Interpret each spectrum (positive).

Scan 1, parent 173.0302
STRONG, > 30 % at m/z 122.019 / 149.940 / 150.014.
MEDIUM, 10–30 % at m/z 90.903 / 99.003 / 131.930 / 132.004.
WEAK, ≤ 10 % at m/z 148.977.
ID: No annotation. Eluted at 330 s.

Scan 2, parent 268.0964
STRONG, > 30 % at m/z 268.097 [C16H14NO3+ precursor].
MEDIUM, 10–30 % at m/z 212.107 [C14H14NO+ (C2O2 lost)].
WEAK, ≤ 10 % at m/z 184.112 [C13H14N+ (C3O3 lost)] / 240.101 [C15H14NO2+ (CO lost)].
ID: Ion formula C16H14NO3+; adduct and structure open. Class: Coumarins and derivatives. Eluted at 324 s.
Ranked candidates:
- Coumarin 343, O=C(O)c1cc2cc3c4c(c2oc1=O)CCCN4CCC3 as [M+H-H2O]+, p=0.30
- Cc1cc(=O)oc2c1c(=O)n1c3c(cccc23)CCC1 as [M+H]+, p=0.04
- none of these, p=0.66

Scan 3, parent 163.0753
STRONG, > 30 % at m/z 105.034 [C7H5O+ (C3H6O lost)] / 140.030.
MEDIUM, 10–30 % at m/z 113.963 / 139.982 / 163.075 [C10H11O2+ precursor].
WEAK, ≤ 10 % at m/z 84.960 / 100.025 / 131.975.
ID: Ion formula C10H11O2+; adduct and structure open. Eluted at 383 s.
Ranked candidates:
- 3-hydroxypropyl benzoate, O=C(OCCCO)c1ccccc1 as [M+H-H2O]+, p=0.05
- Benzoylacetone, CC(=O)CC(=O)c1ccccc1 as [M+H]+, p=0.05
- Allyl benzoate, C=CCOC(=O)c1ccccc1 as [M+H]+, p=0.04
- none of these, p=0.86

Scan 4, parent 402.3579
STRONG, > 30 % at m/z 283.263 [C18H35O2+].
MEDIUM, 10–30 % at m/z 232.929 / 402.358 [C23H48NO4+ precursor].
WEAK, ≤ 10 % at m/z 129.018 / 334.208.
ID: Ion formula C23H48NO4+; adduct and structure open. Eluted at 384 s.

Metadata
Source: Rattus norvegicus
Instrument: maXis
Preparation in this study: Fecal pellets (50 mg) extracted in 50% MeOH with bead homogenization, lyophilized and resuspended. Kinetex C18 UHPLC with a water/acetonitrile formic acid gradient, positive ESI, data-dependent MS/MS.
Material: feces
Method: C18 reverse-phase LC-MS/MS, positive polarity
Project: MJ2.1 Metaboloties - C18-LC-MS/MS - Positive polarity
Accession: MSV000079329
